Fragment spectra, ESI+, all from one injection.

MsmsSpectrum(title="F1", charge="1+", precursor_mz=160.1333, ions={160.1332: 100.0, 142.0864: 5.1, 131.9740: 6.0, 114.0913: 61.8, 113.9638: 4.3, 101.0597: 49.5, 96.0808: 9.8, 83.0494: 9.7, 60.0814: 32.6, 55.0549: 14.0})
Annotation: Ion formula C8H18NO2+; adduct and structure open. Eluted at 66 s. Energy setting: 30.
Peak assignments: 55.0549: C4H7+; 60.0814: C3H10N+; 83.0494: C5H7O+ (C3H11NO lost); 96.0808: C6H10N+ (C2H8O2 lost); 101.0597: C5H9O2+ (C3H9N lost); 114.0913: C6H12NO+ (C2H6O lost); 160.1332: C8H18NO2+ precursor

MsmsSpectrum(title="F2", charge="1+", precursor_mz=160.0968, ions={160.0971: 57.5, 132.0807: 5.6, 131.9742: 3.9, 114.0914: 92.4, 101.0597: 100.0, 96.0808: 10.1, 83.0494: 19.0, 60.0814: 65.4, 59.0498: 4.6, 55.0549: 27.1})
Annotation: Formula C7H13NO3, ion [M+H]+. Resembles C2:0 N-Acyl 5-aminovaleric acid (CC(=O)NCCCCC(=O)O) but not peak for peak; possibly an isomer. Class: Fatty Acyls. Eluted at 64 s. Energy setting: 30.
Peak assignments: 55.0549: C4H7+; 59.0498: C3H7O+; 60.0814: C3H10N+; 83.0494: C5H7O+ (C2H7NO2 lost); 101.0597: C5H9O2+ (C2H5NO lost); 114.0914: C6H12NO+ (CH2O2 lost); 160.0971: C7H14NO3+ precursor

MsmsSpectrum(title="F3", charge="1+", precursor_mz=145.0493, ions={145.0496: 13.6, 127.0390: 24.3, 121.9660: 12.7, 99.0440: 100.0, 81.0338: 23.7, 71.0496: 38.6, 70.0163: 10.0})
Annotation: Ion formula C6H9O4+; adduct and structure open. Eluted at 19 s. Energy setting: 30.
Peak assignments: 71.0496: C4H7O+ (C2H2O3 lost); 81.0338: C5H5O+ (CH2O2 + H2O lost); 99.0440: C5H7O2+ (CH2O2 lost); 127.0390: C6H7O3+ (H2O lost); 145.0496: C6H9O4+ precursor

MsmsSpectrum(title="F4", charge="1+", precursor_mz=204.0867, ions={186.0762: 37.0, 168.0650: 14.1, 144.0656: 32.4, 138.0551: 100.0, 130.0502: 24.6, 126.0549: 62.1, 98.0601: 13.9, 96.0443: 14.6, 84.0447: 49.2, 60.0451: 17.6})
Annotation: N-acetylglucosamine, C8H15NO6, [M+H-H2O]+, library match (level 2). SMILES CC(=O)NC1C(O)OC(CO)C(O)C1O. (Organic oxygen compounds / Organooxygen compounds). Eluted at 65 s. Energy setting: 30.
Peak assignments: 60.0451: C2H6NO+; 84.0447: C4H6NO+; 96.0443: C5H6NO+; 98.0601: C5H8NO+; 126.0549: C6H8NO2+ (C2H6O3 lost); 130.0502: C5H8NO3+ (C3H6O2 lost); 138.0551: C7H8NO2+ (CH6O3 lost); 144.0656: C6H10NO3+ (C2H4O2 lost); 168.0650: C8H10NO3+ (2 H2O lost); 186.0762: C8H12NO4+ (H2O lost)

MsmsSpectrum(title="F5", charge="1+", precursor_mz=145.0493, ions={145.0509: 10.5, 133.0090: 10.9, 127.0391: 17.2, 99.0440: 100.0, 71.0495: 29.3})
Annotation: Ion formula C6H9O4+; adduct and structure open. Eluted at 3 s. Energy setting: 30.
Peak assignments: 71.0495: C4H7O+ (C2H2O3 lost); 99.0440: C5H7O2+ (CH2O2 lost); 127.0391: C6H7O3+ (H2O lost); 145.0509: C6H9O4+ precursor

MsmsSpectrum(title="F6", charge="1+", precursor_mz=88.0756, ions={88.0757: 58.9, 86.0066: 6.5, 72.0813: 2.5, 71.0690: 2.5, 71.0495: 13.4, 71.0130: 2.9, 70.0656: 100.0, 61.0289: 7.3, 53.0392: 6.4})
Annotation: Ion C4H10NO+, likely [M+H]+ of C4H9NO; structure open. Eluted at 1 s. Energy setting: 30.
Peak assignments: 53.0392: C4H5+ (H2O + NH3 lost); 70.0656: C4H8N+ (H2O lost); 71.0495: C4H7O+ (NH3 lost); 88.0757: C4H10NO+ precursor

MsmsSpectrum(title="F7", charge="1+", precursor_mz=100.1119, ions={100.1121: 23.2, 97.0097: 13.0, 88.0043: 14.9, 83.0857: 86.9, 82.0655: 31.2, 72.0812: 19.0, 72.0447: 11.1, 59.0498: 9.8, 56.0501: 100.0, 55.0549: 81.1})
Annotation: Ion C6H14N+, likely [M+H]+ of C6H13N; structure open. Eluted at 20 s. Energy setting: 30.
Structure candidates for C6H13N [M+H]+, most likely first: Cyclohexylamine, NC1CCCCC1 (44%); not listed (56%)
Peak assignments: 55.0549: C4H7+ (C2H7N lost); 56.0501: C3H6N+ (C3H8 lost); 72.0812: C4H10N+ (C2H4 lost); 83.0857: C6H11+ (NH3 lost); 100.1121: C6H14N+ precursor

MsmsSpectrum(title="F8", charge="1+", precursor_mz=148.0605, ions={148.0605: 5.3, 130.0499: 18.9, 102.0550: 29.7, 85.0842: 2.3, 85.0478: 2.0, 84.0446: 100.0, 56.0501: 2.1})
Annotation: C5H9NO4, seen as [M+H]+. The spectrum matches glutamic acid, C(=O)(O)C(N)CCC(=O)O (MSI level 2). Regioisomers cannot be ruled out by MS2. Class: Organic acids and derivatives > Carboxylic acids and derivatives. Eluted at 63 s. Energy setting: 30.
Peak assignments: 56.0501: C3H6N+ (C2H4O4 lost); 84.0446: C4H6NO+ (CH2O2 + H2O lost); 102.0550: C4H8NO2+ (CH2O2 lost); 130.0499: C5H8NO3+ (H2O lost); 148.0605: C5H10NO4+ precursor

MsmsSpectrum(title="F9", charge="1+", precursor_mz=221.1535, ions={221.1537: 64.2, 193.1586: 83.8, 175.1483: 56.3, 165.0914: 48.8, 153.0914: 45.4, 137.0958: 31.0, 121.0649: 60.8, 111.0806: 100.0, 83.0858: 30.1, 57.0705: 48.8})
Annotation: Ion formula C14H21O2+; adduct and structure open. Eluted at 27 s. Energy setting: 30.
Peak assignments: 57.0705: C4H9+; 83.0858: C6H11+; 111.0806: C7H11O+; 121.0649: C8H9O+; 137.0958: C9H13O+ (C5H8O lost); 153.0914: C9H13O2+ (C5H8 lost); 165.0914: C10H13O2+ (C4H8 lost); 175.1483: C13H19+ (CH2O2 lost); 193.1586: C13H21O+ (CO lost); 221.1537: C14H21O2+ precursor

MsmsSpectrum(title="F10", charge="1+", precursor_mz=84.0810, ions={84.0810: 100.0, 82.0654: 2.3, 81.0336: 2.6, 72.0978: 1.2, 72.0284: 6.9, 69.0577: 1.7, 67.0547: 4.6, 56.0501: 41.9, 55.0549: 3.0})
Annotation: Ion formula C5H10N+; adduct and structure open. Possibly formed in the source. Eluted at 66 s. Energy setting: 30.
Peak assignments: 55.0549: C4H7+ (CH3N lost); 56.0501: C3H6N+ (C2H4 lost); 67.0547: C5H7+ (NH3 lost); 84.0810: C5H10N+ precursor

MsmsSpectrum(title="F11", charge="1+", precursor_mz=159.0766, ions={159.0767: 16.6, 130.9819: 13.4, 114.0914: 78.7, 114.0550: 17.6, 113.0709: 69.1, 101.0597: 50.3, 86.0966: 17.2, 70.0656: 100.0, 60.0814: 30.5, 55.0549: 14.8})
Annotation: Ion formula C6H11N2O3+; adduct and structure open. Eluted at 63 s. Energy setting: 30.
Peak assignments: 55.0549: C4H7+; 60.0814: C3H10N+ (C3HNO3 lost); 70.0656: C4H8N+ (C2H3NO3 lost); 101.0597: C5H9O2+ (CH2N2O lost); 113.0709: C5H9N2O+ (CH2O2 lost); 114.0550: C5H8NO2+ (CH3NO lost); 159.0767: C6H11N2O3+ precursor

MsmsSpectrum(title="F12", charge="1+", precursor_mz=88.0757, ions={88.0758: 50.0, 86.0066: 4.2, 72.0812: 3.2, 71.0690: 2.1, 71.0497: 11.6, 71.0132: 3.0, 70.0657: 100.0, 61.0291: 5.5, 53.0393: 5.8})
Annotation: Ion C4H10NO+, likely [M+H]+ of C4H9NO; structure open. Eluted at 32 s. Energy setting: 30.
Peak assignments: 53.0393: C4H5+ (H2O + NH3 lost); 70.0657: C4H8N+ (H2O lost); 71.0497: C4H7O+ (NH3 lost); 88.0758: C4H10NO+ precursor

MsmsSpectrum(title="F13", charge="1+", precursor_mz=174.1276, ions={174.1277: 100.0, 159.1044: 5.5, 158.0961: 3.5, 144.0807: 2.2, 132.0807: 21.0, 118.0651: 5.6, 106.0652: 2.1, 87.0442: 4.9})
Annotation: Putatively 2,2,4-Trimethyl-1,2-dihydroquinoline (C12H15N, [M+H]+): CC1=CC(C)(C)Nc2ccccc21. Class: Organoheterocyclic compounds > Quinolines and derivatives. Eluted at 20 s. Energy setting: 30.
Peak assignments: 118.0651: C8H8N+ (C4H8 lost); 132.0807: C9H10N+ (C3H6 lost); 144.0807: C10H10N+ (C2H6 lost); 158.0961: C11H12N+ (CH4 lost); 159.1044: C11H13N+•; 174.1277: C12H16N+ precursor

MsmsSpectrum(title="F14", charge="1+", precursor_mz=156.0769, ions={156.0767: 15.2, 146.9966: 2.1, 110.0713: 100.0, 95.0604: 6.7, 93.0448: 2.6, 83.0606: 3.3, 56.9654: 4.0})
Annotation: [M+H]+ of C6H9N3O2: histidine, NC(Cc1c[nH]cn1)C(=O)O. Likely class: Carboxylic acids and derivatives. Eluted at 59 s. Energy setting: 30.
Structure candidates for C6H9N3O2 [M+H]+, most likely first: histidine, NC(Cc1c[nH]cn1)C(=O)O (90%); not listed (10%)
Peak assignments: 95.0604: C5H7N2+ (CH3NO2 lost); 110.0713: C5H8N3+ histidine immonium; 156.0767: C6H10N3O2+ precursor

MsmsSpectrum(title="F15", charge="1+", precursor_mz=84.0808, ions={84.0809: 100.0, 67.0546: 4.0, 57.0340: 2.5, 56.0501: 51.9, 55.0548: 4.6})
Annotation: Ion formula C5H10N+; adduct and structure open. Eluted at 34 s. Energy setting: 30.
Structure candidates, most likely first: Prolinol, OCC1CCCN1 as [M+H-H2O]+ (21%); piperidin-3-ol, OC1CCCNC1 as [M+H-H2O]+ (10%); Tetrahydropyridine, C1=CNCCC1 as [M+H]+ (5%); not listed (64%)
Peak assignments: 55.0548: C4H7+ (CH3N lost); 56.0501: C3H6N+ (C2H4 lost); 67.0546: C5H7+ (NH3 lost); 84.0809: C5H10N+ precursor

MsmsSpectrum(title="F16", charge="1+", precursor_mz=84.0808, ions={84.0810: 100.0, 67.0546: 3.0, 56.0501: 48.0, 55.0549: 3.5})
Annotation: Ion formula C5H10N+; adduct and structure open. Eluted at 3 s. Energy setting: 30.
Structure candidates, most likely first: Prolinol, OCC1CCCN1 as [M+H-H2O]+ (21%); piperidin-3-ol, OC1CCCNC1 as [M+H-H2O]+ (10%); Tetrahydropyridine, C1=CNCCC1 as [M+H]+ (5%); not listed (64%)
Peak assignments: 55.0549: C4H7+ (CH3N lost); 56.0501: C3H6N+ (C2H4 lost); 67.0546: C5H7+ (NH3 lost); 84.0810: C5H10N+ precursor

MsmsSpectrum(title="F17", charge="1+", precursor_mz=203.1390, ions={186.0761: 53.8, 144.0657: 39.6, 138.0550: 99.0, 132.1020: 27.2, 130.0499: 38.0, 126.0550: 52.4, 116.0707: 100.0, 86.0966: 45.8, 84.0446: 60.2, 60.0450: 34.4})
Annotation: Ion formula C9H19N2O3+; adduct and structure open. Likely class: Carboxylic acids and derivatives. Eluted at 60 s. Energy setting: 30.
Peak assignments: 60.0450: C2H6NO+; 84.0446: C4H6NO+; 86.0966: C5H12N+; 116.0707: C5H10NO2+ (C4H9NO lost); 126.0550: C6H8NO2+ (C3H11NO lost); 130.0499: C5H8NO3+ (C4H11N lost); 132.1020: C6H14NO2+ (C3H5NO lost); 144.0657: C6H10NO3+ (C3H9N lost)

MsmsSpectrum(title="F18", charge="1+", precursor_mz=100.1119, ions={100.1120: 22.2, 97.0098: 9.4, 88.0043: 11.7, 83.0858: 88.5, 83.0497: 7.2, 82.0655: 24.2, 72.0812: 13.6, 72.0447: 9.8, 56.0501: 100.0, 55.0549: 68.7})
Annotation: Ion C6H14N+, likely [M+H]+ of C6H13N; structure open. Eluted at 4 s. Energy setting: 30.
Structure candidates for C6H13N [M+H]+, most likely first: Cyclohexylamine, NC1CCCCC1 (44%); not listed (56%)
Peak assignments: 55.0549: C4H7+ (C2H7N lost); 56.0501: C3H6N+ (C3H8 lost); 72.0812: C4H10N+ (C2H4 lost); 83.0858: C6H11+ (NH3 lost); 100.1120: C6H14N+ precursor

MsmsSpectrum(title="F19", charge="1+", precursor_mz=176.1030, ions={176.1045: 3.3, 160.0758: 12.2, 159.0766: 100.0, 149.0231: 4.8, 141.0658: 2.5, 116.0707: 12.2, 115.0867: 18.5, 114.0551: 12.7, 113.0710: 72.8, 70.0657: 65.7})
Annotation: [M+H]+ of Citrulline (C6H13N3O3); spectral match. NC(=O)NCCCC(N)C(=O)O. Belongs to Carboxylic acids and derivatives. Eluted at 62 s. Energy setting: 30.
Peak assignments: 70.0657: C4H8N+; 113.0710: C5H9N2O+ (CH5NO2 lost); 114.0551: C5H8NO2+ (CH6N2O lost); 115.0867: C5H11N2O+ (CH3NO2 lost); 116.0707: C5H10NO2+ from *CCCC(N)C(=O)O; 141.0658: C6H9N2O2+ (H2O + NH3 lost); 159.0766: C6H11N2O3+ (NH3 lost); 176.1045: C6H14N3O3+ precursor

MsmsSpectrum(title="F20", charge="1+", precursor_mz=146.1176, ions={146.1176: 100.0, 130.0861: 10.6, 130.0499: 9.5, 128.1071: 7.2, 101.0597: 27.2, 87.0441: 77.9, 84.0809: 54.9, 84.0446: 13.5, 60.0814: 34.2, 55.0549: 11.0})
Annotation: Ion formula C7H16NO2+; adduct and structure open. Eluted at 64 s. Energy setting: 30.
Peak assignments: 55.0549: C4H7+ (C3H9NO2 lost); 60.0814: C3H10N+ (C4H6O2 lost); 84.0446: C4H6NO+ (C3H10O lost); 84.0809: C5H10N+ (C2H6O2 lost); 87.0441: C4H7O2+ (C3H9N lost); 101.0597: C5H9O2+ (C2H7N lost); 128.1071: C7H14NO+ (H2O lost); 130.0861: C6H12NO2+ (CH4 lost); 146.1176: C7H16NO2+ precursor

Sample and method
Instrument: Thermo Scientific Q Exactive Plus
Repository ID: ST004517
